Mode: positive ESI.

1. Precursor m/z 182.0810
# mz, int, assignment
91.0544, 0.03, C7H7+ (C2H5NO3 lost)
119.0493, 0.13, C8H7O+ (CH5NO2 lost)
123.0441, 0.33, C7H7O2+ (C2H5NO lost)
136.0757, 1.00, C8H10NO+ (CH2O2 lost)
147.0441, 0.17, C9H7O2+ (H2O + NH3 lost)
165.0546, 0.75, C9H9O3+ (NH3 lost)
182.0811, 0.12, precursor
ID: [M+H]+ of Tyrosine (C9H11NO3); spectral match. NC(Cc1ccc(O)cc1)C(=O)O Stereochemistry is not determined. Class: Carboxylic acids and derivatives.

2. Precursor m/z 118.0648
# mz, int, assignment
91.0542, 0.08, C7H7+ (HCN lost)
99.9785, 0.03, 
118.0650, 1.00, precursor
ID: Composition C8H8N+; not identified further.

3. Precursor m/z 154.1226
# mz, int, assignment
91.0544, 0.02, C7H7+ (C2H9NO lost)
93.0701, 0.02, C7H9+ (C2H7NO lost)
95.0857, 0.04, C7H11+ (C2H5NO lost)
98.0601, 0.02, C5H8NO+ (C4H8 lost)
99.9788, 0.03, 
109.1015, 0.04, C8H13+ (CH3NO lost)
110.0964, 0.02, C7H12N+ (C2H4O lost)
117.9894, 0.03, 
119.0857, 0.06, C9H11+ (H2O + NH3 lost)
126.1280, 0.02, C8H16N+ (CO lost)
136.0000, 0.02, 
136.1122, 0.03, C9H14N+ (H2O lost)
137.0962, 0.37, C9H13O+ (NH3 lost)
154.1228, 1.00, precursor
ID: Composition C9H16NO+; not identified further.

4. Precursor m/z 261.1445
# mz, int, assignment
84.0446, 0.09, C4H6NO+
86.0965, 0.85, C5H12N+
110.9283, 0.04, 
130.0504, 0.07, C5H8NO3+
132.1021, 1.00, C6H14NO2+
198.1127, 0.30, C10H16NO3+ (CH5NO2 lost)
228.0172, 0.04, 
244.1185, 0.21, C11H18NO5+ (NH3 lost)
261.1448, 0.25, precursor
ID: Level 2: gamma-Glutamylleucine | C11H20N2O5 | [M+H]+ | CC(C)CC(NC(=O)CCC(N)C(=O)O)C(=O)O No standard was run, so an isomer is possible. Class: Organic acids and derivatives / Carboxylic acids and derivatives.

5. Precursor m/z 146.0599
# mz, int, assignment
91.0542, 0.12, C7H7+ (C2HNO lost)
100.0216, 0.04, 
103.0543, 0.03, 
117.0574, 0.03, 
118.0651, 0.20, C8H8N+ (CO lost)
128.0495, 0.64, C9H6N+ (H2O lost)
146.0600, 1.00, precursor
ID: Composition C9H8NO+; not identified further. Class: Isoquinolines and derivatives.

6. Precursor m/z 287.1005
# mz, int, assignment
123.0530, 0.08, C4H8N2NaO+
125.9417, 0.01, 
151.0480, 0.04, C5H8N2NaO2+
152.0320, 0.04, C5H7NNaO3+
169.0584, 0.06, C5H10N2NaO3+
242.0787, 0.01, 
256.3011, 0.01, 
270.0742, 0.19, C13H13NNaO4+ (NH3 lost)
287.1006, 1.00, precursor
ID: Phenylacetylglutamine, C13H16N2O4, [M+Na]+, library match (level 2). SMILES NC(=O)CCC(NC(=O)Cc1ccccc1)C(=O)O. (Carboxylic acids and derivatives).

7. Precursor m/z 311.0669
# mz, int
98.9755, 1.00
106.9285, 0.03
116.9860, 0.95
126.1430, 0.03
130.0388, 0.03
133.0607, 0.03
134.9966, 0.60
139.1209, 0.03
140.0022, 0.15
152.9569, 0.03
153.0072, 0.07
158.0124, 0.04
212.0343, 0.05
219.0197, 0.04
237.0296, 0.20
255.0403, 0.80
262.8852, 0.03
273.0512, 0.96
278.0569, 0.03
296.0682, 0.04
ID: No annotation.

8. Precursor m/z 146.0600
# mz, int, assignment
91.0542, 0.01, C7H7+ (C2HNO lost)
118.0652, 0.15, C8H8N+ (CO lost)
128.0495, 0.04, C9H6N+ (H2O lost)
146.0600, 1.00, precursor
ID: Composition C9H8NO+; not identified further.

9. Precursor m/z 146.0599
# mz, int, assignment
91.0543, 0.09, C7H7+ (C2HNO lost)
117.0574, 0.03, 
118.0652, 0.84, C8H8N+ (CO lost)
146.0600, 1.00, precursor
ID: Composition C9H8NO+; not identified further.

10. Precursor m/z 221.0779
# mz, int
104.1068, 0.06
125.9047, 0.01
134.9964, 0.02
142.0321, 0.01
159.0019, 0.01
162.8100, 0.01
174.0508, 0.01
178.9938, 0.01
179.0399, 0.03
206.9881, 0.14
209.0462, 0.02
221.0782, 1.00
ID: Unassigned.

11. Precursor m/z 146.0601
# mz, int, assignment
91.0543, 0.15, C7H7+ (C2HNO lost)
117.0575, 0.04, 
118.0653, 1.00, C8H8N+ (CO lost)
146.0602, 0.12, precursor
ID: Composition C9H8NO+; not identified further.

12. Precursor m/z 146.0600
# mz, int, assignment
91.0543, 0.16, C7H7+ (C2HNO lost)
117.0574, 0.04, 
118.0652, 1.00, C8H8N+ (CO lost)
146.0601, 0.14, precursor
ID: Composition C9H8NO+; not identified further.

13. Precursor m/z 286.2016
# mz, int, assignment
85.0285, 0.85, C4H5O2+
97.1013, 0.06, C7H13+
125.0962, 0.04, C8H13O+
144.1019, 0.03, 
227.1279, 0.31, C12H19O4+ (C3H9N lost)
286.2016, 1.00, precursor
ID: Composition C15H28NO4+; not identified further. Class: Fatty Acyls.

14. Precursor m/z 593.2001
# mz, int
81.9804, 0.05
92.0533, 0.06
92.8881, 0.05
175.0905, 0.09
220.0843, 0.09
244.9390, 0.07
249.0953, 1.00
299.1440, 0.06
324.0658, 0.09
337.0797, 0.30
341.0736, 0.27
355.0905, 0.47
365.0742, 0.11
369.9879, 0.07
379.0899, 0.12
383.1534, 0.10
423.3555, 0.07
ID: No confident match or formula.

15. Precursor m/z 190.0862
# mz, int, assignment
130.0652, 1.00, C9H8N+ (C2H4O2 lost)
172.0757, 0.25, C11H10NO+ (H2O lost)
175.9852, 0.03, 
190.0863, 0.23, precursor
ID: Ion C11H12NO2+, likely [M+H]+ of C11H11NO2; structure open. Class: Indoles and derivatives.
Candidates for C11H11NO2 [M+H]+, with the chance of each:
Indole-3-propionic acid, O=C(O)CCc1c[nH]c2ccccc12 48%
none of these 52%

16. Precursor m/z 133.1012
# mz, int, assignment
93.0700, 0.09, C7H9+ (C3H4 lost)
105.0700, 1.00, C8H9+ (C2H4 lost)
133.1013, 0.76, precursor
ID: Composition C10H13+; not identified further.

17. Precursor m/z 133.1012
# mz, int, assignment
93.0700, 0.11, C7H9+ (C3H4 lost)
105.0700, 1.00, C8H9+ (C2H4 lost)
133.1013, 0.73, precursor
ID: Composition C10H13+; not identified further.

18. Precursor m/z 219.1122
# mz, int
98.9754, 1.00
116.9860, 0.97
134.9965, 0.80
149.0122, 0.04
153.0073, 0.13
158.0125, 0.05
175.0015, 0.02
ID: Not annotated.
